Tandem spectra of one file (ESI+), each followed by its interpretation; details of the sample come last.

{"SpectrumId": "S1", "ParentMz": 191.1794, "Charge": "1+", "peakList": [[55.055,7,"C4H7+"],[57.071,2],[67.055,7,"C5H7+"],[69.071,21,"C5H9+"],[79.055,7,"C6H7+"],[81.071,9,"C6H9+"],[83.086,8,"C6H11+"],[91.055,3,"C7H7+"],[93.070,25,"C7H9+"],[95.086,48,"C7H11+"],[97.102,5,"C7H13+"],[105.070,4,"C8H9+"],[107.086,30,"C8H11+"],[109.102,19,"C8H13+"],[121.101,44,"C9H13+"],[123.117,4,"C9H15+"],[133.101,2],[135.117,33,"C10H15+"],[149.133,7,"C11H17+"],[160.050,1],[163.148,2,"C12H19+"],[191.179,100,"C14H23+ precursor"]]}
-> Ion formula C14H23+; adduct and structure open. Confidence 1.00. CE 27.5.

{"SpectrumId": "S2", "ParentMz": 191.1794, "Charge": "1+", "peakList": [[55.055,8,"C4H7+"],[67.055,9,"C5H7+"],[69.071,23,"C5H9+"],[79.055,9,"C6H7+"],[81.071,11,"C6H9+"],[83.086,10,"C6H11+"],[91.055,7,"C7H7+"],[93.070,27,"C7H9+"],[95.086,51,"C7H11+"],[97.102,5,"C7H13+"],[105.070,4,"C8H9+"],[107.086,39,"C8H11+"],[109.102,26,"C8H13+"],[121.101,51,"C9H13+"],[123.117,7,"C9H15+"],[133.101,5,"C10H13+"],[135.080,3],[135.117,40,"C10H15+"],[149.133,10,"C11H17+"],[160.051,5],[173.133,4],[191.179,100,"C14H23+ precursor"]]}
-> Ion formula C14H23+; adduct and structure open. Confidence 1.00. CE 27.5.

{"SpectrumId": "S3", "ParentMz": 191.1795, "Charge": "1+", "peakList": [[55.055,8,"C4H7+"],[67.055,9,"C5H7+"],[69.071,23,"C5H9+"],[79.055,8,"C6H7+"],[81.071,10,"C6H9+"],[83.086,11,"C6H11+"],[91.055,9,"C7H7+"],[93.070,27,"C7H9+"],[95.086,47,"C7H11+"],[105.070,9,"C8H9+"],[107.086,36,"C8H11+"],[109.102,25,"C8H13+"],[121.101,52,"C9H13+"],[123.117,6,"C9H15+"],[131.086,8],[133.101,7,"C10H13+"],[135.081,8],[135.117,33,"C10H15+"],[145.102,6],[149.133,10,"C11H17+"],[173.133,12],[191.180,100,"C14H23+ precursor"]]}
-> Ion formula C14H23+; adduct and structure open. Confidence 1.00. CE 27.5.

{"SpectrumId": "S4", "ParentMz": 191.1795, "Charge": "1+", "peakList": [[55.055,10,"C4H7+"],[67.055,10,"C5H7+"],[69.071,33,"C5H9+"],[79.055,11,"C6H7+"],[81.071,14,"C6H9+"],[83.086,12,"C6H11+"],[91.055,8,"C7H7+"],[93.071,34,"C7H9+"],[95.086,57,"C7H11+"],[97.102,6,"C7H13+"],[105.070,7,"C8H9+"],[107.086,50,"C8H11+"],[109.102,30,"C8H13+"],[119.086,5,"C9H11+"],[121.102,61,"C9H13+"],[123.117,7,"C9H15+"],[133.101,9,"C10H13+"],[135.081,5],[135.117,47,"C10H15+"],[149.133,11,"C11H17+"],[173.133,6],[191.180,100,"C14H23+ precursor"]]}
-> Ion formula C14H23+; adduct and structure open. Confidence 1.00. CE 27.5.

{"SpectrumId": "S5", "ParentMz": 191.1795, "Charge": "1+", "peakList": [[55.055,8,"C4H7+"],[57.071,2],[67.055,7,"C5H7+"],[69.071,23,"C5H9+"],[79.055,9,"C6H7+"],[81.071,8,"C6H9+"],[83.086,9,"C6H11+"],[91.055,2,"C7H7+"],[93.071,30,"C7H9+"],[95.086,55,"C7H11+"],[97.102,6,"C7H13+"],[105.070,4,"C8H9+"],[107.086,35,"C8H11+"],[109.102,24,"C8H13+"],[111.117,1],[121.102,55,"C9H13+"],[123.117,5,"C9H15+"],[135.117,39,"C10H15+"],[147.117,1],[149.133,9,"C11H17+"],[191.180,100,"C14H23+ precursor"]]}
-> Ion formula C14H23+; adduct and structure open. Confidence 1.00. CE 27.5.

{"SpectrumId": "S6", "ParentMz": 191.1796, "Charge": "1+", "peakList": [[55.055,8,"C4H7+"],[57.071,3,"C4H9+"],[67.055,10,"C5H7+"],[69.071,26,"C5H9+"],[79.055,8,"C6H7+"],[81.071,13,"C6H9+"],[83.086,10,"C6H11+"],[91.055,5,"C7H7+"],[93.071,30,"C7H9+"],[95.086,54,"C7H11+"],[97.102,7,"C7H13+"],[105.070,4,"C8H9+"],[107.086,42,"C8H11+"],[109.102,28,"C8H13+"],[119.086,3,"C9H11+"],[121.102,57,"C9H13+"],[123.117,5,"C9H15+"],[131.086,2],[133.101,3,"C10H13+"],[135.117,40,"C10H15+"],[149.133,12,"C11H17+"],[191.180,100,"C14H23+ precursor"]]}
-> Ion formula C14H23+; adduct and structure open. Confidence 1.00. CE 27.5.

{"SpectrumId": "S7", "ParentMz": 193.1587, "Charge": "1+", "peakList": [[55.055,18,"C4H7+"],[67.055,21,"C5H7+"],[69.071,19,"C5H9+"],[81.071,28,"C6H9+"],[83.050,15,"C5H7O+"],[93.070,23,"C7H9+"],[95.086,56,"C7H11+"],[105.070,32,"C8H9+"],[107.086,47,"C8H11+"],[109.065,16,"C7H9O+"],[109.102,68,"C8H13+"],[119.086,68,"C9H11+"],[121.101,35,"C9H13+"],[123.081,36,"C8H11O+"],[133.065,13],[133.101,44,"C10H13+"],[135.117,100,"C10H15+"],[137.096,37,"C9H13O+"],[149.133,19,"C11H17+"],[161.060,19],[175.148,55,"C13H19+"],[193.159,87,"C13H21O+ precursor"]]}
-> Ion formula C13H21O+; adduct and structure open. Confidence 1.00. CE 27.5.
Possible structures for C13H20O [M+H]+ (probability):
  Ionone, CC(=O)C=CC1C(C)=CCCC1(C)C 0.12
  none of these 0.88

{"SpectrumId": "S8", "ParentMz": 193.1588, "Charge": "1+", "peakList": [[55.055,14,"C4H7+"],[67.055,19,"C5H7+"],[69.071,16,"C5H9+"],[81.071,27,"C6H9+"],[83.050,14,"C5H7O+"],[83.086,11,"C6H11+"],[93.070,18,"C7H9+"],[95.086,46,"C7H11+"],[105.070,25,"C8H9+"],[107.086,43,"C8H11+"],[109.065,10,"C7H9O+"],[109.102,69,"C8H13+"],[119.086,54,"C9H11+"],[121.101,28,"C9H13+"],[123.081,28,"C8H11O+"],[133.101,36,"C10H13+"],[135.117,100,"C10H15+"],[137.096,23,"C9H13O+"],[149.133,18,"C11H17+"],[161.060,11],[175.148,48,"C13H19+"],[193.159,65,"C13H21O+ precursor"]]}
-> Ion formula C13H21O+; adduct and structure open. Confidence 1.00. CE 27.5.
Possible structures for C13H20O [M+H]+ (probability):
  Ionone, CC(=O)C=CC1C(C)=CCCC1(C)C 0.12
  none of these 0.88

{"SpectrumId": "S9", "ParentMz": 193.1589, "Charge": "1+", "peakList": [[55.055,13,"C4H7+"],[67.055,12,"C5H7+"],[69.071,28,"C5H9+"],[71.050,17,"C4H7O+"],[81.071,24,"C6H9+"],[85.066,11,"C5H9O+"],[93.070,28,"C7H9+"],[95.050,28,"C6H7O+"],[95.086,24,"C7H11+"],[105.070,23,"C8H9+"],[107.086,31,"C8H11+"],[109.065,100,"C7H9O+"],[109.102,23,"C8H13+"],[119.086,30,"C9H11+"],[121.101,10,"C9H13+"],[123.117,26,"C9H15+"],[133.102,26,"C10H13+"],[135.117,34,"C10H15+"],[137.096,14,"C9H13O+"],[149.133,12,"C11H17+"],[175.148,47,"C13H19+"],[193.159,91,"C13H21O+ precursor"]]}
-> Ion formula C13H21O+; adduct and structure open. Confidence 1.00. CE 27.5.
Possible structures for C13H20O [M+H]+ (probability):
  Ionone, CC(=O)C=CC1C(C)=CCCC1(C)C 0.39
  pseudoionone, CC(=O)C=CC=C(C)CCC=C(C)C 0.10
  7-methyl-4-propan-2-yl-1,3,3a,4,5,7a-hexahydroinden-2-one, CC1=CCC(C(C)C)C2CC(=O)CC12 0.04
  none of these 0.47

{"SpectrumId": "S10", "ParentMz": 193.1589, "Charge": "1+", "peakList": [[67.055,19,"C5H7+"],[69.071,36,"C5H9+"],[79.055,22,"C6H7+"],[81.071,36,"C6H9+"],[93.070,29,"C7H9+"],[95.086,35,"C7H11+"],[97.065,27,"C6H9O+"],[99.081,28,"C6H11O+"],[105.070,67,"C8H9+"],[107.086,42,"C8H11+"],[109.065,39,"C7H9O+"],[109.102,37,"C8H13+"],[119.086,47,"C9H11+"],[121.102,19,"C9H13+"],[123.081,36,"C8H11O+"],[133.065,50],[133.101,79,"C10H13+"],[135.117,72,"C10H15+"],[137.096,24,"C9H13O+"],[161.060,64],[175.148,65,"C13H19+"],[193.159,100,"C13H21O+ precursor"]]}
-> Ion formula C13H21O+; adduct and structure open. Confidence 1.00. CE 27.5.

{"SpectrumId": "S11", "ParentMz": 193.1590, "Charge": "1+", "peakList": [[55.055,11,"C4H7+"],[67.055,20,"C5H7+"],[69.071,12,"C5H9+"],[79.055,9,"C6H7+"],[81.071,22,"C6H9+"],[85.066,19,"C5H9O+"],[93.071,24,"C7H9+"],[95.086,28,"C7H11+"],[99.081,100,"C6H11O+"],[105.070,25,"C8H9+"],[107.086,34,"C8H11+"],[109.102,50,"C8H13+"],[119.086,31,"C9H11+"],[121.102,39,"C9H13+"],[123.081,14,"C8H11O+"],[123.117,11,"C9H15+"],[133.065,11],[133.102,34,"C10H13+"],[135.117,46,"C10H15+"],[137.096,24,"C9H13O+"],[175.148,46,"C13H19+"],[193.159,91,"C13H21O+ precursor"]]}
-> C13H21O+; most likely C13H20O as [M+H]+. No structure assigned. Confidence 0.76. CE 27.5.
Possible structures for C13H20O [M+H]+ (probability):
  Ionone, CC(=O)C=CC1C(C)=CCCC1(C)C 0.13
  pseudoionone, CC(=O)C=CC=C(C)CCC=C(C)C 0.13
  Edulan II, CC1CC=C2C(C)(C)CC=CC2(C)O1 0.03
  none of these 0.71

{"SpectrumId": "S12", "ParentMz": 193.1590, "Charge": "1+", "peakList": [[55.055,11,"C4H7+"],[67.055,20,"C5H7+"],[69.071,12,"C5H9+"],[79.055,9,"C6H7+"],[81.071,22,"C6H9+"],[85.066,19,"C5H9O+"],[93.071,24,"C7H9+"],[95.086,28,"C7H11+"],[99.081,100,"C6H11O+"],[105.070,25,"C8H9+"],[107.086,34,"C8H11+"],[109.102,50,"C8H13+"],[119.086,31,"C9H11+"],[121.102,39,"C9H13+"],[123.081,14,"C8H11O+"],[123.117,11,"C9H15+"],[133.065,11],[133.102,34,"C10H13+"],[135.117,46,"C10H15+"],[137.096,24,"C9H13O+"],[175.148,46,"C13H19+"],[193.159,91,"C13H21O+ precursor"]]}
-> C13H21O+; most likely C13H20O as [M+H]+. No structure assigned. Confidence 0.76. CE 27.5.
Possible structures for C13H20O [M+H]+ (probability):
  Ionone, CC(=O)C=CC1C(C)=CCCC1(C)C 0.13
  pseudoionone, CC(=O)C=CC=C(C)CCC=C(C)C 0.13
  Edulan II, CC1CC=C2C(C)(C)CC=CC2(C)O1 0.03
  none of these 0.71

{"SpectrumId": "S13", "ParentMz": 197.1175, "Charge": "1+", "peakList": [[70.959,6],[79.055,6,"C6H7+"],[81.071,6,"C6H9+"],[91.055,17,"C7H7+"],[93.071,21,"C7H9+"],[95.050,8,"C6H7O+"],[105.070,23,"C8H9+"],[107.086,57,"C8H11+"],[109.065,6,"C7H9O+"],[109.102,7,"C8H13+"],[111.985,9],[119.086,8,"C9H11+"],[132.958,14],[133.101,60,"C10H13+"],[135.117,57,"C10H15+"],[137.060,5,"C8H9O2+"],[150.969,12],[155.974,10],[161.096,31,"C11H13O+"],[173.985,14],[179.107,100,"C11H15O2+"],[197.118,92,"C11H17O3+ precursor"]]}
-> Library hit: Loliolide; C11H16O3; [M+H]+; CC1(C)CC(O)CC2(C)OC(=O)C=C12. Compound class: Organoheterocyclic compounds > Benzofurans. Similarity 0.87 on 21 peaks. CE 27.5.

{"SpectrumId": "S14", "ParentMz": 203.1795, "Charge": "1+", "peakList": [[55.055,10,"C4H7+"],[67.055,11,"C5H7+"],[69.071,12,"C5H9+"],[79.055,6,"C6H7+"],[81.071,11,"C6H9+"],[83.086,5,"C6H11+"],[91.055,11,"C7H7+"],[93.070,9,"C7H9+"],[95.086,34,"C7H11+"],[105.070,38,"C8H9+"],[107.086,20,"C8H11+"],[109.102,22,"C8H13+"],[119.086,51,"C9H11+"],[121.102,11,"C9H13+"],[131.086,4,"C10H11+"],[133.101,62,"C10H13+"],[145.101,6,"C11H13+"],[147.117,46,"C11H15+"],[159.117,6,"C12H15+"],[161.133,23,"C12H17+"],[175.148,7,"C13H19+"],[203.180,100,"C15H23+ precursor"]]}
-> Ion formula C15H23+; adduct and structure open. Confidence 1.00. CE 27.5.

{"SpectrumId": "S15", "ParentMz": 203.1795, "Charge": "1+", "peakList": [[55.055,4,"C4H7+"],[67.055,11,"C5H7+"],[69.071,10,"C5H9+"],[79.055,5,"C6H7+"],[81.071,20,"C6H9+"],[83.086,2,"C6H11+"],[91.055,9,"C7H7+"],[93.070,11,"C7H9+"],[95.086,43,"C7H11+"],[105.070,28,"C8H9+"],[107.086,25,"C8H11+"],[109.102,26,"C8H13+"],[119.086,24,"C9H11+"],[121.102,10,"C9H13+"],[123.117,4,"C9H15+"],[133.101,27,"C10H13+"],[135.117,3,"C10H15+"],[145.101,4,"C11H13+"],[147.117,40,"C11H15+"],[161.132,14,"C12H17+"],[175.148,7,"C13H19+"],[203.180,100,"C15H23+ precursor"]]}
-> Ion formula C15H23+; adduct and structure open. Confidence 1.00. CE 27.5.

{"SpectrumId": "S16", "ParentMz": 203.1795, "Charge": "1+", "peakList": [[55.055,4,"C4H7+"],[67.055,10,"C5H7+"],[69.071,11,"C5H9+"],[79.055,5,"C6H7+"],[81.071,24,"C6H9+"],[83.086,2,"C6H11+"],[91.055,6,"C7H7+"],[93.070,14,"C7H9+"],[95.086,45,"C7H11+"],[105.070,25,"C8H9+"],[107.086,32,"C8H11+"],[109.102,25,"C8H13+"],[119.086,20,"C9H11+"],[121.101,10,"C9H13+"],[123.117,3,"C9H15+"],[133.101,18,"C10H13+"],[135.117,1],[145.101,4,"C11H13+"],[147.117,39,"C11H15+"],[161.133,13,"C12H17+"],[175.149,6,"C13H19+"],[203.180,100,"C15H23+ precursor"]]}
-> Ion formula C15H23+; adduct and structure open. Confidence 1.00. CE 27.5.

{"SpectrumId": "S17", "ParentMz": 203.1796, "Charge": "1+", "peakList": [[55.055,9,"C4H7+"],[57.071,6,"C4H9+"],[67.055,11,"C5H7+"],[69.071,10,"C5H9+"],[79.055,5,"C6H7+"],[81.071,20,"C6H9+"],[83.086,5,"C6H11+"],[91.055,12,"C7H7+"],[93.070,13,"C7H9+"],[95.086,63,"C7H11+"],[105.070,40,"C8H9+"],[107.086,29,"C8H11+"],[109.102,42,"C8H13+"],[119.086,41,"C9H11+"],[121.101,17,"C9H13+"],[133.101,44,"C10H13+"],[145.101,7,"C11H13+"],[147.117,51,"C11H15+"],[160.126,6],[161.133,33,"C12H17+"],[175.149,8,"C13H19+"],[203.180,100,"C15H23+ precursor"]]}
-> Ion formula C15H23+; adduct and structure open. Confidence 1.00. CE 27.5.

{"SpectrumId": "S18", "ParentMz": 203.1796, "Charge": "1+", "peakList": [[55.055,4,"C4H7+"],[67.055,12,"C5H7+"],[69.071,12,"C5H9+"],[79.055,7,"C6H7+"],[81.071,26,"C6H9+"],[91.055,8,"C7H7+"],[93.070,15,"C7H9+"],[95.086,54,"C7H11+"],[105.070,26,"C8H9+"],[107.086,35,"C8H11+"],[109.102,28,"C8H13+"],[119.086,18,"C9H11+"],[121.101,12,"C9H13+"],[123.117,5,"C9H15+"],[133.101,18,"C10H13+"],[135.117,2,"C10H15+"],[145.101,2],[147.117,42,"C11H15+"],[159.117,1],[161.133,11,"C12H17+"],[175.148,6,"C13H19+"],[203.180,100,"C15H23+ precursor"]]}
-> Ion formula C15H23+; adduct and structure open. Confidence 1.00. CE 27.5.

{"SpectrumId": "S19", "ParentMz": 205.0706, "Charge": "1+", "peakList": [[53.039,6,"C4H5+"],[55.019,3],[57.034,8,"C3H5O+"],[57.071,2],[61.029,11,"C2H5O2+"],[69.034,36,"C4H5O+"],[71.050,5,"C4H7O+"],[73.029,11,"C3H5O2+"],[81.034,37,"C5H5O+"],[83.013,3],[85.029,100,"C4H5O2+"],[97.029,41,"C5H5O2+"],[99.045,19,"C5H7O2+"],[103.039,3],[109.029,28,"C6H5O2+"],[115.039,3],[121.101,3],[127.039,40,"C6H7O3+"],[145.050,12,"C6H9O4+"],[149.023,17],[187.060,11,"C8H11O5+"],[205.070,3,"C8H13O6+ precursor"]]}
-> Ion formula C8H13O6+; adduct and structure open. Confidence 1.00. CE 27.5.

{"SpectrumId": "S20", "ParentMz": 205.0707, "Charge": "1+", "peakList": [[53.040,6,"C4H5+"],[55.019,2],[57.034,5,"C3H5O+"],[61.029,10,"C2H5O2+"],[69.034,39,"C4H5O+"],[70.913,3],[71.050,7,"C4H7O+"],[73.029,9,"C3H5O2+"],[81.034,50,"C5H5O+"],[85.029,100,"C4H5O2+"],[97.029,42,"C5H5O2+"],[99.045,15,"C5H7O2+"],[109.029,25,"C6H5O2+"],[115.040,2],[127.039,25,"C6H7O3+"],[145.050,4,"C6H9O4+"],[149.024,7],[187.060,17,"C8H11O5+"],[205.071,3,"C8H13O6+ precursor"]]}
-> Ion formula C8H13O6+; adduct and structure open. Confidence 1.00. CE 27.5.

{"SpectrumId": "S21", "ParentMz": 205.0707, "Charge": "1+", "peakList": [[53.040,10,"C4H5+"],[57.034,8,"C3H5O+"],[57.071,8,"C4H9+"],[61.029,16,"C2H5O2+"],[65.039,6,"C5H5+"],[69.034,73,"C4H5O+"],[71.050,12,"C4H7O+"],[73.029,18,"C3H5O2+"],[81.034,100,"C5H5O+"],[85.029,90,"C4H5O2+"],[91.055,6,"C7H7+"],[97.029,74,"C5H5O2+"],[99.045,28,"C5H7O2+"],[109.029,45,"C6H5O2+"],[121.029,6,"C7H5O2+"],[127.039,48,"C6H7O3+"],[145.028,8],[145.050,9,"C6H9O4+"],[145.065,6],[145.101,6],[149.023,48],[187.060,23,"C8H11O5+"]]}
-> Ion formula C8H13O6+; adduct and structure open. Confidence 0.99. CE 27.5.

{"SpectrumId": "S22", "ParentMz": 205.0708, "Charge": "1+", "peakList": [[53.040,9,"C4H5+"],[57.034,11,"C3H5O+"],[57.071,8,"C4H9+"],[61.029,11,"C2H5O2+"],[69.034,48,"C4H5O+"],[71.050,9,"C4H7O+"],[73.029,15,"C3H5O2+"],[81.034,54,"C5H5O+"],[84.045,7],[85.029,100,"C4H5O2+"],[97.029,54,"C5H5O2+"],[99.045,25,"C5H7O2+"],[107.086,7],[109.029,43,"C6H5O2+"],[127.039,57,"C6H7O3+"],[131.085,7],[145.029,8],[145.050,15,"C6H9O4+"],[145.101,10],[149.024,60],[159.117,7],[187.061,18,"C8H11O5+"]]}
-> Ion formula C8H13O6+; adduct and structure open. Confidence 0.99. CE 27.5.

{"SpectrumId": "S23", "ParentMz": 205.0708, "Charge": "1+", "peakList": [[53.040,9,"C4H5+"],[55.019,6,"C3H3O+"],[56.966,6],[57.034,8,"C3H5O+"],[57.071,7,"C4H9+"],[61.029,16,"C2H5O2+"],[69.034,58,"C4H5O+"],[71.050,9,"C4H7O+"],[73.029,18,"C3H5O2+"],[81.034,63,"C5H5O+"],[83.013,4],[85.029,100,"C4H5O2+"],[97.029,55,"C5H5O2+"],[99.045,27,"C5H7O2+"],[103.039,4],[109.029,43,"C6H5O2+"],[121.029,5,"C7H5O2+"],[127.039,57,"C6H7O3+"],[145.028,5],[145.050,16,"C6H9O4+"],[149.024,47],[187.060,19,"C8H11O5+"]]}
-> Ion formula C8H13O6+; adduct and structure open. Confidence 0.99. CE 27.5.

{"SpectrumId": "S24", "ParentMz": 207.1382, "Charge": "1+", "peakList": [[67.055,26,"C5H7+"],[81.071,10,"C6H9+"],[85.029,24,"C4H5O2+"],[85.066,12,"C5H9O+"],[91.055,20,"C7H7+"],[93.071,17,"C7H9+"],[95.086,100,"C7H11+"],[105.070,25,"C8H9+"],[107.086,23,"C8H11+"],[109.065,9,"C7H9O+"],[119.086,32,"C9H11+"],[121.102,19,"C9H13+"],[123.044,10,"C7H7O2+"],[123.081,51,"C8H11O+"],[123.117,20,"C9H15+"],[147.117,19,"C11H15+"],[149.096,75,"C10H13O+"],[161.133,18,"C12H17+"],[165.128,13,"C11H17O+"],[175.039,9],[189.128,27,"C13H17O+"],[207.138,54,"C13H19O2+ precursor"]]}
-> Ion formula C13H19O2+; adduct and structure open. Confidence 1.00. CE 27.5.
Possible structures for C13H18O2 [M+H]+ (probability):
  4-Oxo-b-ionone, CC(=O)C=CC1=C(C)C(=O)CCC1(C)C 0.08
  3,5,5-trimethyl-4-[(E)-3-oxobut-1-enyl]cyclohex-2-en-1-one, CC(=O)C=CC1C(C)=CC(=O)CC1(C)C 0.05
  none of these 0.87

{"SpectrumId": "S25", "ParentMz": 207.1745, "Charge": "1+", "peakList": [[55.055,4,"C4H7+"],[67.055,5,"C5H7+"],[69.034,10,"C4H5O+"],[79.055,4],[81.071,5,"C6H9+"],[83.050,7,"C5H7O+"],[91.055,6,"C7H7+"],[93.070,7,"C7H9+"],[95.086,8,"C7H11+"],[105.070,5,"C8H9+"],[107.086,5,"C8H11+"],[109.101,5,"C8H13+"],[111.081,100,"C7H11O+"],[119.086,7,"C9H11+"],[123.081,87,"C8H11O+"],[129.055,5],[133.101,6,"C10H13+"],[135.117,4,"C10H15+"],[137.096,4,"C9H13O+"],[147.117,5,"C11H15+"],[189.164,7,"C14H21+"],[207.174,48,"C14H23O+ precursor"]]}
-> C14H23O+; most likely C14H22O as [M+H]+. No structure assigned. Confidence 0.90. CE 27.5.

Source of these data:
Species named by the depositors: Camellia sinensis
MS platform: Q Exactive
Project: Reference metabolome of Camellia sinensis, several tissues, redundant spectra removed
